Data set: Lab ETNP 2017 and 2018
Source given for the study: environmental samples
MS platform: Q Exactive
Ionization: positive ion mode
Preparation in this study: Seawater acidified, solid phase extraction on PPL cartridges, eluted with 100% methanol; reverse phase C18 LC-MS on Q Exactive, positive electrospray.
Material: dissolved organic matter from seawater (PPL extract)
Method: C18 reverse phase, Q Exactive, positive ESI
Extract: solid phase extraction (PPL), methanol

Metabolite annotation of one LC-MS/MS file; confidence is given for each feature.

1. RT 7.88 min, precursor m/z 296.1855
+++ (above 25% of base peak): [279.1589 [C16H23O4+ (NH3 lost)]; 233.1537 [C15H21O2+ (CH5NO2 lost)]; 187.1481 [C14H19+]]
++ (5-25%): [296.1862 [C16H26NO4+ (precursor)]; 261.1490 [C16H21O3+ (H2O + NH3 lost)]; 243.1382 [C16H19O2+ (2 H2O + NH3 lost)]; 215.1432 [C15H19O+ (CH7NO3 lost)]; 173.1324 [C13H17+]; 171.1171 [C13H15+]; 163.0753 [C10H11O2+]; 95.0858 [C7H11+]]
+ (below 5%): [217.1224; 183.0654; 177.0914 [C11H13O2+]; 137.0592]
-> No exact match. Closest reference: Ambrosic acid, C=C(C(=O)O)C1CC2(C)C(=O)CCC23OC1CC3C ([M+NH4]+ 282.1700), shifted by +14.0157 (+CH2). 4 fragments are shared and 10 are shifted. Likely C16H22O4, observed as [M+NH4]+. Treat the relationship as a lead only.

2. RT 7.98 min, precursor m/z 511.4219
+++ (above 25% of base peak): [511.4214 [C28H55N4O4+ (precursor)]; 424.3174 [C23H42N3O4+ (C5H13N lost)]; 314.2797 [C17H36N3O2+]; 210.1484 [C12H20NO2+]; 198.1488 [C11H20NO2+]; 170.1540 [C10H20NO+]]
++ (5-25%): [493.4124 [C28H53N4O3+ (H2O lost)]; 337.2115; 336.2273; 297.2529 [C17H33N2O2+]; 227.1754 [C12H23N2O2+]; 209.1649 [C12H21N2O+]; 182.1535 [C11H20NO+]; 128.0707 [C6H10NO2+]; 100.1122 [C6H14N+]; 88.1122 [C5H14N+]]
+ (below 5%): [498.4092; 423.3326; 397.0121; 374.6703; 298.8959; 296.2711; 269.3166; 228.1600; 226.1922 [C12H24N3O+]; 213.9934; 209.1320; 201.7684; 109.0562; 85.0649; 84.0812]
-> C28H55N4O4+; most likely C28H54N4O4 as [M+H]+. No structure assigned.
Structure candidates for C28H54N4O4 [M+H]+, most likely first: CCCCCNC(=O)CCCCC(=O)NCCCCCCNC(=O)CCCCC(=O)NCCCCC (in silico): 0.17; none of these: 0.83

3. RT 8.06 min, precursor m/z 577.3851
+++ (above 25% of base peak): [577.3845 [C32H53N2O7+ (precursor)]; 559.3738 [C32H51N2O6+ (H2O lost)]]
++ (5-25%): [541.3645 [C32H49N2O5+ (2 H2O lost)]; 529.3624 [C31H49N2O5+ (CH4O2 lost)]; 465.2960 [C25H41N2O6+]; 198.1488 [C11H20NO2+]]
+ (below 5%): [511.3512; 112.0757]
-> Ion formula probably C32H53N2O7+.

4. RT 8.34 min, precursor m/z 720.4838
+++ (above 25% of base peak): [720.4832 [C44H66NO7+ (precursor)]; 164.1434 [C11H18N+]]
++ (5-25%): [702.4732 [C44H64NO6+ (H2O lost)]]
+ (below 5%): [684.4717; 372.2884 [C24H38NO2+]; 367.2458; 263.3101; 206.1907 [C14H24N+]; 177.1504; 176.1906; 119.0853 [C9H11+]; 107.0855 [C8H11+]; 105.0696 [C8H9+]; 91.9096]
-> C44H66NO7+; most likely C44H65NO7 as [M+H]+. No structure assigned. Class: Azepines.
Structure candidates for C44H65NO7 [M+H]+, most likely first: C=C1CCCC2=NCC(C)C(C)CC23CCC(C2(C)C=C(C)C(=O)O2)=C(C)C3C=C(C)C(O)CC2OC3(CCC4(OC(CCC4(C)O)C1)O3)CC2C: 0.48; none of these: 0.52

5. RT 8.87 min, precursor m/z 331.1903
+++ (above 25% of base peak): [331.1888 [C20H27O4+ (precursor)]; 313.1796 [C20H25O3+ (H2O lost)]; 285.1846 [C19H25O2+ (CH2O2 lost)]; 257.1535 [C17H21O2+ (C3H6O2 lost)]]
++ (5-25%): [295.1687 [C20H23O2+ (2 H2O lost)]; 271.1689 [C18H23O2+ (C2H4O2 lost)]; 269.1893 [C19H25O+ (CH2O3 lost)]; 267.1737 [C19H23O+ (CH2O2 + H2O lost)]; 253.1592 [C18H21O+ (C2H6O3 lost)]; 229.1225 [C15H17O2+]; 225.1638 [C17H21+]; 223.1479 [C17H19+]; 211.1479 [C16H19+]; 199.1479 [C15H19+]; 197.1327 [C15H17+]; 187.1115; 185.1323 [C14H17+]; 183.1173 [C14H15+]; 175.1110 [C12H15O+]; 171.1172 [C13H15+]; 169.1012; 163.1117 [C11H15O+]; 159.1167 [C12H15+]; 157.1014 [C12H13+]; 147.1169 [C11H15+]; 107.0853 [C8H11+]]
+ (below 5%): [275.1633; 229.1583 [C16H21O+]; 211.1122; 209.1312; 203.1061 [C13H15O2+]; 179.1070; 161.0968 [C11H13O+]; 145.1015 [C11H13+]; 135.0807; 133.1012 [C10H13+]]
-> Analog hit: Psilostachyin B | C=C1C(=O)OC2C1CCC(C)=C1CCC(=O)OC12C | [M+H]+ | delta +68.0626 | +C5H8. (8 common, 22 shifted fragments) Formula C20H26O4, [M+H]+. The formula is firmer than the structure.

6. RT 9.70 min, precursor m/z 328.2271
+++ (above 25% of base peak): [328.2273 [C21H30NO2+ (precursor)]; 296.2013 [C20H26NO+ (CH4O lost)]]
++ (5-25%): [265.1235; 81.0697 [C6H9+]]
+ (below 5%): [275.8521; 240.1370; 113.0958 [C7H13O+]; 95.0854 [C7H11+]]
-> Composition C21H30NO2+; not identified further.
Structure candidates, most likely first: COC(=O)C1CCC2C3CCC4N(C)C(=O)C=CC4(C)C3CCC12C as [M+H-H2O]+: 0.08; COC(=O)c1cccc2c3c(n(C(C)C)c12)CCC(C(C)(C)C)C3 as [M+H]+: 0.06; CCC12CCCC1C1CC(=NOC)c3ccc(OC)cc3C1CC2 as [M+H]+: 0.05; none of these: 0.81

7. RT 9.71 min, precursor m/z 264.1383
+++ (above 25% of base peak): [264.1379 [C18H18NO+ (precursor)]; 238.1226 [C16H16NO+ (C2H2 lost)]; 232.1115 [C17H14N+ (CH4O lost)]; 231.1038 [C17H13N+•]; 230.0965 [C17H12N+ (CH6O lost)]; 220.1120 [C16H14N+ (C2H4O lost)]; 218.0960 [C16H12N+ (C2H6O lost)]; 206.0956 [C15H12N+ (C3H6O lost)]; 205.0866; 204.0786; 203.0859 [C16H11+ (C2H7NO lost)]; 202.0774 [C16H10+•]; 194.0965 [C14H12N+ (C4H6O lost)]; 193.0875; 192.0794; 180.0805 [C13H10N+ (C5H8O lost)]; 168.0806 [C12H10N+ (C6H8O lost)]; 167.0728 [C12H9N+•]; 165.0700 [C13H9+ (C5H9NO lost)]; 156.0808 [C11H10N+]; 154.0772 [C12H10+•]; 153.0700 [C12H9+]; 129.0697 [C10H9+]; 128.0621 [C10H8+•]; 91.0541 [C7H7+]]
++ (5-25%): [246.1282 [C18H16N+ (H2O lost)]; 234.1273 [C17H16N+ (CH2O lost)]; 217.0850; 186.0913 [C12H12NO+ (C6H6 lost)]; 184.0751 [C12H10NO+ (C6H8 lost)]; 178.0776 [C14H10+•]; 155.0727 [C11H9N+•]; 130.0651 [C9H8N+]; 105.0698 [C8H9+]; 93.0698 [C7H9+]; 79.0545 [C6H7+]]
-> Ion C18H18NO+; neutral C18H17NO, RDBE 11; structure open.

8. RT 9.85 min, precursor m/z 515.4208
+++ (above 25% of base peak): [471.4309 [C31H55N2O+ (CO2 lost)]; 279.2429 [C17H31N2O+]; 211.1806 [C12H23N2O+]; 143.1179 [C7H15N2O+]; 114.0914 [C6H12NO+]; 84.0809 [C5H10N+]]
++ (5-25%): [515.4238 [C32H55N2O3+ (precursor)]; 403.3680 [C26H47N2O+]]
+ (below 5%): [354.1204; 279.2127; 237.2319; 182.1546; 138.1276]
-> C32H55N2O3+; most likely C32H54N2O3 as [M+H]+. No structure assigned.

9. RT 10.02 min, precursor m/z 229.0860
+++ (above 25% of base peak): [229.0858 [C14H13O3+ (precursor)]; 151.0390 [C8H7O3+ (C6H6 lost)]; 147.0804 [C10H11O+ (C4H2O2 lost)]; 105.0336 [C7H5O+]]
++ (5-25%): [216.0963; 211.1266; 183.1164; 173.0966 [C12H13O+ (C2O2 lost)]; 121.0648 [C8H9O+]; 109.1008; 81.0702 [C6H9+]; 80.9482]
+ (below 5%): [80.9635]
-> Composition C14H13O3+; not identified further. Class: Benzene and substituted derivatives.

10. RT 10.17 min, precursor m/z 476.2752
+++ (above 25% of base peak): [433.2324 [C19H39NaO7P+ (C2H5N lost)]; 313.2731 [C19H37O3+]]
++ (5-25%): [476.2753 [C21H44NNaO7P+ (precursor)]; 415.2220 [C19H37NaO6P+ (C2H7NO lost)]; 195.0026 [C3H9NaO6P+]; 120.9661]
+ (below 5%): [353.2652 [C19H38NaO4+]; 176.9920 [C3H7NaO5P+]; 145.9978 [C2H6NNaO3P+]; 95.0854 [C7H11+]; 89.0598]
-> C21H44NO7P, seen as [M+Na]+: LPE 16:0.

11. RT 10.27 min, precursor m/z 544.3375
+++ (above 25% of base peak): [544.3364 [C26H52NNaO7P+ (precursor)]; 485.2632 [C23H43NaO7P+ (C3H9N lost)]; 339.2895 [C21H39O3+]; 146.9817 [C2H5NaO4P+]; 86.0965 [C5H12N+]]
++ (5-25%): [109.1011 [C8H13+]]
+ (below 5%): [357.1474; 248.9483; 191.1944; 135.1164; 121.1011; 97.1010; 95.0857 [C7H11+]; 85.9662; 83.0856; 81.0701 [C6H9+]]
-> C26H52NNaO7P+; most likely C26H52NO7P as [M+Na]+. No structure assigned.

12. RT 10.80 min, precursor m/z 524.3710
+++ (above 25% of base peak): [184.0734 [C5H15NO4P+]; 104.1069 [C5H14NO+]]
++ (5-25%): [524.3724 [C26H55NO7P+ (precursor)]; 506.3588 [C26H53NO6P+ (H2O lost)]; 124.9997 [C2H6O4P+]; 86.0965 [C5H12N+]]
-> Level 3: LPC 18:0 | C26H54NO7P | [M+H]+.

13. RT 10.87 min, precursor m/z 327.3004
+++ (above 25% of base peak): [310.3102; 286.2734 [C17H36NO2+ (C2H3N lost)]; 282.2788 [C18H36NO+ (CH3NO lost)]; 109.1012 [C8H13+]; 95.0855 [C7H11+]; 89.0709 [C3H9N2O+]; 83.0857 [C6H11+]]
++ (5-25%): [309.2190; 278.2845; 258.2793 [C16H36NO+ (C3H3NO lost)]; 89.0598; 81.0701 [C6H9+]]
-> Composition C19H39N2O2+; not identified further. Class: Carboxylic acids and derivatives.

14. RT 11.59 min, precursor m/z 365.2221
+++ (above 25% of base peak): [365.2219 [C23H29N2O2+ (precursor)]; 266.1002; 253.0971 [C15H13N2O2+]; 252.0893 [C15H12N2O2+•]; 251.0813 [C15H11N2O2+]]
++ (5-25%): [350.1990 [C22H26N2O2+•]; 265.0972 [C16H13N2O2+]; 238.0734 [C14H10N2O2+•]]
+ (below 5%): [236.0706 [C15H10NO2+]; 235.0855]
-> C23H29N2O2+; most likely C23H28N2O2 as [M+H]+. No structure assigned.
Structure candidates for C23H28N2O2 [M+H]+, most likely first: 1-(methylamino)-4-(octylamino)anthracene-9,10-dione, CCCCCCCCNc1ccc(NC)c2c1C(=O)c1ccccc1C2=O: 0.47; 1-(2-ethylhexylamino)-4-(methylamino)anthracene-9,10-dione, CCCCC(CC)CNc1ccc(NC)c2c1C(=O)c1ccccc1C2=O: 0.18; none of these: 0.35
